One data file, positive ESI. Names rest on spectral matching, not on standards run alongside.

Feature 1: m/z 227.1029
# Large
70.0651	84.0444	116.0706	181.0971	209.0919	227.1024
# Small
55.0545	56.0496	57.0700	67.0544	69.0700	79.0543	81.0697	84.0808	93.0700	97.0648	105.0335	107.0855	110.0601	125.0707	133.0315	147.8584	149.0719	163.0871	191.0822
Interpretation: [M+H]+ of PyroGlu-Pro (C10H14N2O4); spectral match. C(=O)(C1CCC(=O)N1)N1CCCC1C(=O)O Isomers are not excluded. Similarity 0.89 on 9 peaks. tR 117 s.
Peak assignments: 56.0496 C3H6N+ loss of C7H9NO4 | 70.0651 C4H8N+ pyrrolinium (proline/pyrrolidine immonium) | 84.0444 C4H6NO+ (piece *C1CCC(=O)N1) | 84.0808 C5H10N+ loss of C5H5NO4 | 116.0706 C5H10NO2+ loss of C5H5NO2 | 125.0707 C6H9N2O+ loss of C4H6O3 | 181.0971 C9H13N2O2+ loss of CH2O2 | 209.0919 C10H13N2O3+ loss of H2O | 227.1024 C10H15N2O4+ (precursor)

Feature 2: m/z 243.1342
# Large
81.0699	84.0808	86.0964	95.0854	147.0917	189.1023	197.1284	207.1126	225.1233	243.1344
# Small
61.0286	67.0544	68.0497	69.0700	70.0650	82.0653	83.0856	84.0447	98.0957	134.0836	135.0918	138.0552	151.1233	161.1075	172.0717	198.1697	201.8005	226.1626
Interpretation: Likely formula C11H18N2O4 ([M+H]+, ion C11H19N2O4+). tR 116 s.
Peak assignments: 61.0286 C2H5O2+ loss of C9H14N2O2 | 67.0544 C5H7+ loss of C6H12N2O4 | 68.0497 C4H6N+ loss of C7H13NO4 | 69.0700 C5H9+ loss of C6H10N2O4 | 70.0650 C4H8N+ loss of C7H11NO4 | 81.0699 C6H9+ loss of C5H10N2O4 | 82.0653 C5H8N+ loss of C6H11NO4 | 83.0856 C6H11+ loss of C5H8N2O4 | 84.0447 C4H6NO+ loss of C7H13NO3 | 84.0808 C5H10N+ loss of C6H9NO4 | 86.0964 C5H12N+ loss of C6H7NO4 | 95.0854 C7H11+ loss of C4H8N2O4 | 98.0957 C6H12N+ loss of C5H7NO4 | 134.0836 C8H10N2+• | 135.0918 C8H11N2+ loss of C3H8O4 | 138.0552 C7H8NO2+ loss of C4H11NO2 | 147.0917 C9H11N2+ loss of C2H8O4 | 151.1233 C9H15N2+ loss of C2H4O4 | 161.1075 C10H13N2+ loss of CH6O4 | 189.1023 C11H13N2O+ loss of 3 H2O | 197.1284 C10H17N2O2+ loss of CH2O2 | 207.1126 C11H15N2O2+ loss of 2 H2O | 225.1233 C11H17N2O3+ loss of H2O | 243.1344 C11H19N2O4+ (precursor)

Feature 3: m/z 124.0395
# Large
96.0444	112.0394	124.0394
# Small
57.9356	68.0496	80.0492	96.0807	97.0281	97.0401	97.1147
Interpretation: Ion formula C6H6NO2+; adduct and structure open. tR 117 s.
Peak assignments: 68.0496 C4H6N+ loss of C2O2 | 80.0492 C5H6N+ loss of CO2 | 96.0444 C5H6NO+ loss of CO | 97.0281 C5H5O2+ loss of HCN | 124.0394 C6H6NO2+ (precursor)

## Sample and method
Species: Mus musculus
Instrument: Q Exactive
Study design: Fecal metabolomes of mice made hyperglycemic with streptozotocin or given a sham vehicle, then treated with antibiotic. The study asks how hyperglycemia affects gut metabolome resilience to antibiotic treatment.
Material: feces
Strain: C57BL/6J
Method: Q Exactive
Title: Hyperglycemic Gut Antibiotic Resilience
